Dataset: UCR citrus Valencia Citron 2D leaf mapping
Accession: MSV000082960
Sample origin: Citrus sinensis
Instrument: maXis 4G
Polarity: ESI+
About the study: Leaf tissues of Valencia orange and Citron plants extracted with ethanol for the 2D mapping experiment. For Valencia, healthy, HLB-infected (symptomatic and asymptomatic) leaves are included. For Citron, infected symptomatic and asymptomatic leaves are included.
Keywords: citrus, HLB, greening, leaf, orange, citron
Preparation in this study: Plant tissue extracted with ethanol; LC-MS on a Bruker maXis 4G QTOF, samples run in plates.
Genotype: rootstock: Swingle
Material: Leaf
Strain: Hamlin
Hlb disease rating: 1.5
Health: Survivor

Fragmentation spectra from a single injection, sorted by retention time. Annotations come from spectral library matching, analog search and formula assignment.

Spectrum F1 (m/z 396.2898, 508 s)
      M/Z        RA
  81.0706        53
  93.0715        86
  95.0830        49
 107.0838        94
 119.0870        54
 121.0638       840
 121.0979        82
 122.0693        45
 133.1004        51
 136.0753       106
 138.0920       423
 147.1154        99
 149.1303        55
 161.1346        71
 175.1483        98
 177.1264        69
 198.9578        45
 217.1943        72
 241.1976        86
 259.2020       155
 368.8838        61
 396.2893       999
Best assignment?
Ion C26H38NO2+, likely [M+H]+ of C26H37NO2; structure open. Class: Phenols.
Assigned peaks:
  396.2893 = C26H38NO2+ precursor
  217.1943 = C16H25+ (loss of C10H13NO2)
  177.1264 = C12H17O+
  175.1483 = C13H19+
  147.1154 = C11H15+
  138.0920 = C8H12NO+
  136.0753 = C8H10NO+
  133.1004 = C10H13+
  121.0638 = C8H9O+
  81.0706 = C6H9+

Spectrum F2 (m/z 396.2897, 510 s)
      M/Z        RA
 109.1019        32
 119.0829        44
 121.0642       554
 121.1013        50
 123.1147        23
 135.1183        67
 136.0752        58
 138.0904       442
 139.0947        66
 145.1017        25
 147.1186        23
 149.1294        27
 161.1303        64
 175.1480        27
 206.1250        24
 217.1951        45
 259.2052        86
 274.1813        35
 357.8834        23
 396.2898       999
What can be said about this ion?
Ion C26H38NO2+, likely [M+H]+ of C26H37NO2; structure open.
Assigned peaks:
  396.2898 = C26H38NO2+ precursor
  274.1813 = C17H24NO2+ (loss of C9H14)
  259.2052 = C18H27O+ (loss of C8H11NO)
  217.1951 = C16H25+ (loss of C10H13NO2)
  175.1480 = C13H19+
  145.1017 = C11H13+
  138.0904 = C8H12NO+
  136.0752 = C8H10NO+
  121.1013 = C9H13+
  121.0642 = C8H9O+
  109.1019 = C8H13+

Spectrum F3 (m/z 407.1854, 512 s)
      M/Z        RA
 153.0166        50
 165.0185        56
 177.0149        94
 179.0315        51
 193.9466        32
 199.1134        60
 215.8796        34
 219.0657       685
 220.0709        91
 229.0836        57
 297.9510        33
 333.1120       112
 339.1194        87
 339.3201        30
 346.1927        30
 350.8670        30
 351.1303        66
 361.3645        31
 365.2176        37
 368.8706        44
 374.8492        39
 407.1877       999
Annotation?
Ion C25H27O5+, likely [M+H]+ of C25H26O5; structure open.
Assigned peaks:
  407.1877 = C25H27O5+ precursor
  339.1194 = C20H19O5+ (loss of C5H8)
  333.1120 = C21H17O4+ (loss of C4H10O)
  229.0836 = C14H13O3+ (loss of C11H14O2)
  219.0657 = C12H11O4+ (loss of C13H16O)
  165.0185 = C8H5O4+
  153.0166 = C7H5O4+
Possible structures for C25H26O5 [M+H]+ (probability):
  CC(C)=CCc1cccc(C2CC(=O)c3c(O)cc4c(c3O2)C=CC(C)(C)O4)c1O, p=8%
  CC(C)=CCc1cc(C2CC(=O)c3c(O)cc4c(c3O2)C=CC(C)(C)O4)ccc1O, p=5%
  not listed, p=87%

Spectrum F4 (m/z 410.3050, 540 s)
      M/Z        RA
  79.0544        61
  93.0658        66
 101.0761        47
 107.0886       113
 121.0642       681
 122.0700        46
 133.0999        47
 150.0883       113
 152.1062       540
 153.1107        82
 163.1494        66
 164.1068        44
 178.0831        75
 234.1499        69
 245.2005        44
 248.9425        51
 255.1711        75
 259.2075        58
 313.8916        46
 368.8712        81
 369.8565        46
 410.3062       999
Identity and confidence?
Composition C27H40NO2+; not identified further.
Assigned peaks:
  410.3062 = C27H40NO2+ precursor
  259.2075 = C18H27O+ (loss of C9H13NO)
  234.1499 = C14H20NO2+ (loss of C13H20)
  164.1068 = C10H14NO+
  163.1494 = C12H19+
  152.1062 = C9H14NO+
  133.0999 = C10H13+
  121.0642 = C8H9O+
  79.0544 = C6H7+

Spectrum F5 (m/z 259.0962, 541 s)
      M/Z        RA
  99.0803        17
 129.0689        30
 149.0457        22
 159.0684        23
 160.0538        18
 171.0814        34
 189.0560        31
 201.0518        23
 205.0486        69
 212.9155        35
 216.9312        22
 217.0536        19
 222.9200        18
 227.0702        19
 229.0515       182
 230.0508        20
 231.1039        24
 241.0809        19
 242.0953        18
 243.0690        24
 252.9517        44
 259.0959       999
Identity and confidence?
Composition C15H15O4+; not identified further.
Assigned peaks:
  259.0959 = C15H15O4+ precursor
  229.0515 = C13H9O4+ (loss of C2H6)
  227.0702 = C14H11O3+ (loss of CH4O)
  205.0486 = C11H9O4+ (loss of C4H6)
  189.0560 = C11H9O3+ (loss of C4H6O)
  171.0814 = C12H11O+ (loss of C3H4O3)
  129.0689 = C10H9+ (loss of C5H6O4)
Possible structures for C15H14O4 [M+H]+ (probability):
  Alloxanthoxyletin, COc1cc2oc(=O)ccc2c2c1C=CC(C)(C)O2, p=4%
  4-methoxy-8,8-dimethylpyrano[2,3-f]chromen-2-one, COc1cc(=O)oc2c3c(ccc12)OC(C)(C)C=C3, p=4%
  Luvangetin, COc1c2c(cc3ccc(=O)oc13)C=CC(C)(C)O2, p=3%
  not listed, p=89%

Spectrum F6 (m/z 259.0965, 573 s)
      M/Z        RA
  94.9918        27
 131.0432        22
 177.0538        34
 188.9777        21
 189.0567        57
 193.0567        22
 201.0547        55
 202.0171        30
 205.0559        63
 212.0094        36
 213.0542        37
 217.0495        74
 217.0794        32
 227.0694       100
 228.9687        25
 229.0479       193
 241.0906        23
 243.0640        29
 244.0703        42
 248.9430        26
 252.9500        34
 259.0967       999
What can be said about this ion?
Composition C15H15O4+; not identified further.
Assigned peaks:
  259.0967 = C15H15O4+ precursor
  243.0640 = C14H11O4+ (loss of CH4)
  229.0479 = C13H9O4+ (loss of C2H6)
  227.0694 = C14H11O3+ (loss of CH4O)
  217.0495 = C12H9O4+ (loss of C3H6)
  213.0542 = C13H9O3+ (loss of C2H6O)
  201.0547 = C12H9O3+ (loss of C3H6O)
  177.0538 = C10H9O3+ (loss of C5H6O)
Possible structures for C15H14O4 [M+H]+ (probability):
  Xanthoxyletin, COc1c2c(cc3oc(=O)ccc13)OC(C)(C)C=C2, p=23%
  Alloxanthoxyletin, COc1cc2oc(=O)ccc2c2c1C=CC(C)(C)O2, p=12%
  5-Methoxyseselin, COc1cc2c(c3oc(=O)ccc13)C=CC(C)(C)O2, p=11%
  5-methoxy-2,2-dimethylpyrano[3,2-h]chromen-9-one, COc1cc2ccc(=O)oc2c2c1C=CC(C)(C)O2, p=7%
  4-methoxy-8,8-dimethylpyrano[2,3-f]chromen-2-one, COc1cc(=O)oc2c3c(ccc12)OC(C)(C)C=C3, p=4%
  not listed, p=43%

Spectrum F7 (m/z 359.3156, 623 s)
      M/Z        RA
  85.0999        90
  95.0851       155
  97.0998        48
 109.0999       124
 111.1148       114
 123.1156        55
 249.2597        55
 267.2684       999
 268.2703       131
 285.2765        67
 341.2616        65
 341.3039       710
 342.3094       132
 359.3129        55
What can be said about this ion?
Composition C21H43O4+; not identified further. Class: Glycerolipids.
Assigned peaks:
  359.3129 = C21H43O4+ precursor
  341.3039 = C21H41O3+ (loss of H2O)
  285.2765 = C18H37O2+ (loss of C3H6O2)
  267.2684 = C18H35O+ (loss of C3H8O3)
  249.2597 = C18H33+ (loss of C3H10O4)
  123.1156 = C9H15+
  109.0999 = C8H13+
  97.0998 = C7H13+
  95.0851 = C7H11+
  85.0999 = C6H13+

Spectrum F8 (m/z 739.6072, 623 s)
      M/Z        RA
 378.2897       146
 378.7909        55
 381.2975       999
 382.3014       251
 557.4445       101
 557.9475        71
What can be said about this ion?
Composition C42H84NaO8+; not identified further.
Assigned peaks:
  557.4445 = C32H61O7+ (loss of C10H23NaO)

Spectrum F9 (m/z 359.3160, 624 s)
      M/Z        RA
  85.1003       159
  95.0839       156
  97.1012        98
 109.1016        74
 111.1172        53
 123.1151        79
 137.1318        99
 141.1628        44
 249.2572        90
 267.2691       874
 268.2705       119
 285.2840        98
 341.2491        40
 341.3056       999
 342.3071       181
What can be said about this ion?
Composition C21H43O4+; not identified further. Class: Glycerolipids.
Assigned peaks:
  341.3056 = C21H41O3+ (loss of H2O)
  267.2691 = C18H35O+ (loss of C3H8O3)
  249.2572 = C18H33+ (loss of C3H10O4)
  141.1628 = C10H21+
  137.1318 = C10H17+
  111.1172 = C8H15+
  109.1016 = C8H13+
  97.1012 = C7H13+
  85.1003 = C6H13+

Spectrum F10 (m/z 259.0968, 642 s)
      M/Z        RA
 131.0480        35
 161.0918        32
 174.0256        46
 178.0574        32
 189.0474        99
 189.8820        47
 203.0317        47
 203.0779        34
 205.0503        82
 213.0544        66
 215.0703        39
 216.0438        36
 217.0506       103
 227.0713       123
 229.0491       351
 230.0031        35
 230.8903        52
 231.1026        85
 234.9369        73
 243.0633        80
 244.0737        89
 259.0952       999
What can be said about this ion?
Composition C15H15O4+; not identified further.
Assigned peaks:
  259.0952 = C15H15O4+ precursor
  243.0633 = C14H11O4+ (loss of CH4)
  231.1026 = C14H15O3+ (loss of CO)
  229.0491 = C13H9O4+ (loss of C2H6)
  227.0713 = C14H11O3+ (loss of CH4O)
  217.0506 = C12H9O4+ (loss of C3H6)
  215.0703 = C13H11O3+ (loss of C2H4O)
  213.0544 = C13H9O3+ (loss of C2H6O)
  205.0503 = C11H9O4+ (loss of C4H6)
  131.0480 = C9H7O+ (loss of C6H8O3)
Possible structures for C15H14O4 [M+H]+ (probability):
  Xanthoxyletin, COc1c2c(cc3oc(=O)ccc13)OC(C)(C)C=C2, p=25%
  Alloxanthoxyletin, COc1cc2oc(=O)ccc2c2c1C=CC(C)(C)O2, p=8%
  5-Methoxyseselin, COc1cc2c(c3oc(=O)ccc13)C=CC(C)(C)O2, p=6%
  4-methoxy-8,8-dimethylpyrano[2,3-f]chromen-2-one, COc1cc(=O)oc2c3c(ccc12)OC(C)(C)C=C3, p=5%
  not listed, p=56%

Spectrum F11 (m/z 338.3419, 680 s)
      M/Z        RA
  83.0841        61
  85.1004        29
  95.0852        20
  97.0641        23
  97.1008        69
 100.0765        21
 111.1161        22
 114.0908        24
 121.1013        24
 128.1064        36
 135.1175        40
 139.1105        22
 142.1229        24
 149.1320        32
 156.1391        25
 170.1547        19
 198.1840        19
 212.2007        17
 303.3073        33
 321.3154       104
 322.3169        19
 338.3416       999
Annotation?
[M+H]+ of FA 22:1 amide, C22H43NO; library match, given at the level the spectrum supports. The chain is known only by its carbons and double bonds.
Assigned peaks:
  338.3416 = C22H44NO+ precursor
  321.3154 = C22H41O+ (loss of NH3)
  212.2007 = C13H26NO+ (loss of C9H18)
  198.1840 = C12H24NO+ (loss of C10H20)
  170.1547 = C10H20NO+ (loss of C12H24)
  156.1391 = C9H18NO+ (loss of C13H26)
  149.1320 = C11H17+ (loss of C11H27NO)
  142.1229 = C8H16NO+ (loss of C14H28)
  139.1105 = C9H15O+ (loss of C13H29N)
  135.1175 = C10H15+
  128.1064 = C7H14NO+
  121.1013 = C9H13+
  114.0908 = C6H12NO+
  111.1161 = C8H15+
  100.0765 = C5H10NO+
  97.1008 = C7H13+
  97.0641 = C6H9O+
  95.0852 = C7H11+
  85.1004 = C6H13+
  83.0841 = C6H11+

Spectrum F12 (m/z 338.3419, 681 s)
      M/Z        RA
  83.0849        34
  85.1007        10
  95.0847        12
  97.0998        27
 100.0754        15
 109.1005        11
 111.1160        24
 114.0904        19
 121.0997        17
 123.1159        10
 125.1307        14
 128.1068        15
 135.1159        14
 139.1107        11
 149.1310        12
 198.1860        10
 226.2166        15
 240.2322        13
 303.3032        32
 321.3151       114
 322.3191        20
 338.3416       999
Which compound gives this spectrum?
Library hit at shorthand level: FA 22:1 amide | C22H43NO | [M+H]+. Belongs to fatty acid amide.
Assigned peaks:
  338.3416 = C22H44NO+ precursor
  321.3151 = C22H41O+ (loss of NH3)
  303.3032 = C22H39+ (loss of H2O + NH3)
  240.2322 = C15H30NO+ (loss of C7H14)
  226.2166 = C14H28NO+ (loss of C8H16)
  198.1860 = C12H24NO+ (loss of C10H20)
  149.1310 = C11H17+ (loss of C11H27NO)
  139.1107 = C9H15O+ (loss of C13H29N)
  135.1159 = C10H15+
  128.1068 = C7H14NO+
  123.1159 = C9H15+
  121.0997 = C9H13+
  114.0904 = C6H12NO+
  111.1160 = C8H15+
  109.1005 = C8H13+
  100.0754 = C5H10NO+
  97.0998 = C7H13+
  95.0847 = C7H11+
  85.1007 = C6H13+
  83.0849 = C6H11+

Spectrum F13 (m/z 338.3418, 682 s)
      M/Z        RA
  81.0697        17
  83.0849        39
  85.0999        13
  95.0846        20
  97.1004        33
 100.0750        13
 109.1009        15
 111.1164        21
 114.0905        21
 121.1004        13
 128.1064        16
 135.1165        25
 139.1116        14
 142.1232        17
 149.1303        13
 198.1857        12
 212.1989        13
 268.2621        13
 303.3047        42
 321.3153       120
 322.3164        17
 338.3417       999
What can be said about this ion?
C22H43NO, seen as [M+H]+: FA 22:1 amide. Double-bond position and branching are not determined. (fatty acid amide).
Assigned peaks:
  338.3417 = C22H44NO+ precursor
  321.3153 = C22H41O+ (loss of NH3)
  303.3047 = C22H39+ (loss of H2O + NH3)
  268.2621 = C17H34NO+ (loss of C5H10)
  212.1989 = C13H26NO+ (loss of C9H18)
  198.1857 = C12H24NO+ (loss of C10H20)
  142.1232 = C8H16NO+ (loss of C14H28)
  139.1116 = C9H15O+ (loss of C13H29N)
  135.1165 = C10H15+
  128.1064 = C7H14NO+
  121.1004 = C9H13+
  114.0905 = C6H12NO+
  111.1164 = C8H15+
  109.1009 = C8H13+
  100.0750 = C5H10NO+
  97.1004 = C7H13+
  95.0846 = C7H11+
  85.0999 = C6H13+
  83.0849 = C6H11+
  81.0697 = C6H9+

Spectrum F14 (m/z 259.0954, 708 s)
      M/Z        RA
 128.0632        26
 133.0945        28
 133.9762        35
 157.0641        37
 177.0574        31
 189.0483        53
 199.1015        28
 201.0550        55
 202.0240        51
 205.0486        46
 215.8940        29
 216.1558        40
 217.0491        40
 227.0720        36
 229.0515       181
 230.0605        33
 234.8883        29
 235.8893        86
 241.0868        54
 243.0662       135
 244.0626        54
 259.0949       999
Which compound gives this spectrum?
Composition C15H15O4+; not identified further.
Assigned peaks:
  259.0949 = C15H15O4+ precursor
  243.0662 = C14H11O4+ (loss of CH4)
  241.0868 = C15H13O3+ (loss of H2O)
  229.0515 = C13H9O4+ (loss of C2H6)
  227.0720 = C14H11O3+ (loss of CH4O)
  217.0491 = C12H9O4+ (loss of C3H6)
  205.0486 = C11H9O4+ (loss of C4H6)
  201.0550 = C12H9O3+ (loss of C3H6O)
  157.0641 = C11H9O+ (loss of C4H6O3)
Possible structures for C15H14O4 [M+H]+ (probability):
  5-Methoxyseselin, COc1cc2c(c3oc(=O)ccc13)C=CC(C)(C)O2, p=9%
  Xanthoxyletin, COc1c2c(cc3oc(=O)ccc13)OC(C)(C)C=C2, p=8%
  not listed, p=83%

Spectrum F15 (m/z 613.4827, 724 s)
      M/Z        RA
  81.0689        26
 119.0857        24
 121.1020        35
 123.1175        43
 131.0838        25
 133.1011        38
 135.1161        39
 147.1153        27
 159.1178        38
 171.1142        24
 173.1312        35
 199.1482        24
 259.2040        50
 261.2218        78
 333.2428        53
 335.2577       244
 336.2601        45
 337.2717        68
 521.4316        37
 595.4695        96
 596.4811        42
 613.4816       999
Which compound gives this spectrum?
Ion C39H65O5+, likely [M+H]+ of C39H64O5; structure open. Class: Glycerolipids.
Assigned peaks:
  613.4816 = C39H65O5+ precursor
  595.4695 = C39H63O4+ (loss of H2O)
  521.4316 = C36H57O2+ (loss of C3H8O3)
  337.2717 = C21H37O3+
  335.2577 = C21H35O3+
  333.2428 = C21H33O3+
  261.2218 = C18H29O+
  259.2040 = C18H27O+
  199.1482 = C15H19+
  173.1312 = C13H17+
  159.1178 = C12H15+
  147.1153 = C11H15+
  135.1161 = C10H15+
  133.1011 = C10H13+
  123.1175 = C9H15+
  121.1020 = C9H13+
  119.0857 = C9H11+
  81.0689 = C6H9+
